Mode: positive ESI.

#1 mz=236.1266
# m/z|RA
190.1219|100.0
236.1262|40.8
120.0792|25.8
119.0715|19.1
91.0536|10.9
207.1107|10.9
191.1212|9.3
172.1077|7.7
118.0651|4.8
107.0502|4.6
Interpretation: C13H18NO3+; most likely C13H17NO3 as [M+H]+. No structure assigned. Estimated probability 0.94. Observed at 1.0 min.
Assigned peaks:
236.1262 C13H18NO3+ (precursor)
190.1219 C12H16NO+ (CH2O2 lost)
120.0792 C8H10N+
119.0715 C5H11O3+
118.0651 C8H8N+
107.0502 C7H7O+
91.0536 C7H7+
Structure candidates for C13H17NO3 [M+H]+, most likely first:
0.19 CC(=O)C(C)NC(Cc1ccccc1)C(=O)O (in silico)
0.81 something else

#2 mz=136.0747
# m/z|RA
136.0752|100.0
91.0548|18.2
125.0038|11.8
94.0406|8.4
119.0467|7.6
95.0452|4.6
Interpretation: The ion is C8H10NO+. Estimated probability 0.93. Observed at 1.6 min.
Assigned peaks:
136.0752 C8H10NO+ (precursor)
91.0548 C7H7+ (CH3NO lost)

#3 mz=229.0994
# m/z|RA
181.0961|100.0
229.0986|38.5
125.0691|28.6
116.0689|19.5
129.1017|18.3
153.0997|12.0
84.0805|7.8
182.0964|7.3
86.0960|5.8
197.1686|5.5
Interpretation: C10H17N2O2S+; most likely C10H16N2O2S as [M+H]+. No structure assigned. Likely class: Carboxylic acids and derivatives. Estimated probability 0.95. Observed at 1.9 min.
Assigned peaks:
229.0986 C10H17N2O2S+ (precursor)
181.0961 C9H13N2O2+ (CH4S lost)
129.1017 C6H13N2O+ (C4H4OS lost)
125.0691 C6H9N2O+
116.0689 C5H10NO2+
86.0960 C5H12N+
84.0805 C5H10N+
Structure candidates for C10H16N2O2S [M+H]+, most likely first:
0.47 cyclo(methionylpropyl), CSCCC1NC(=O)C2CCCN2C1=O
0.53 something else

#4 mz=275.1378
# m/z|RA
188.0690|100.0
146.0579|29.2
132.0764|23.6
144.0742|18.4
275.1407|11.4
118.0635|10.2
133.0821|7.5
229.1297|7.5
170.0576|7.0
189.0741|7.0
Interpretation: C15H19N2O3+; most likely C15H18N2O3 as [M+H]+. No structure assigned. Estimated probability 0.91. Observed at 1.9 min.
Assigned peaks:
275.1407 C15H19N2O3+ (precursor)
188.0690 C11H10NO2+ (C4H9NO lost)
118.0635 C8H8N+
Structure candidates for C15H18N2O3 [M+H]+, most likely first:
0.09 CC(=O)C(C)NC(Cc1c[nH]c2ccccc12)C(=O)O (in silico)
0.08 3-(1H-indol-3-yl)-2-(2-methylpropanamido)propanoic acid, CC(C)C(=O)NC(Cc1c[nH]c2ccccc12)C(=O)O
0.83 something else

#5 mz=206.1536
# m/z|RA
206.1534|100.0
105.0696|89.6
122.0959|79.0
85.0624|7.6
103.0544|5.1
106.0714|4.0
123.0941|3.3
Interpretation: C13H20NO+; most likely C13H19NO as [M+H]+. No structure assigned. Estimated probability 0.99. Observed at 3.3 min.
Assigned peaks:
206.1534 C13H20NO+ (precursor)
122.0959 C8H12N+ (C5H8O lost)
105.0696 C8H9+
103.0544 C8H7+
Structure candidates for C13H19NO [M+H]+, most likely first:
0.19 N-(2-phenylethyl)pentanamide, CCCCC(=O)NCCc1ccccc1
0.19 3-methyl-n-(2-phenylethyl)butanamide, CC(C)CC(=O)NCCc1ccccc1
0.03 2-Methylbutyric acid 2-phenylethylamide, CCC(C)C(=O)NCCc1ccccc1
0.59 something else

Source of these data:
Source given for the study: Escherichia coli
MS platform: maXis 4G
Study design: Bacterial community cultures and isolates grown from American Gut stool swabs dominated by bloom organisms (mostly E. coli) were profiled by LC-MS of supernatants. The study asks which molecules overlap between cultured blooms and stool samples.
Material: culture supernatant
Medium: tryptic soy broth
Extract: solid-phase extraction, methanol eluate
Title: AMG Bloom Attack
Keywords: bacteria, cultures, bloom
Accession: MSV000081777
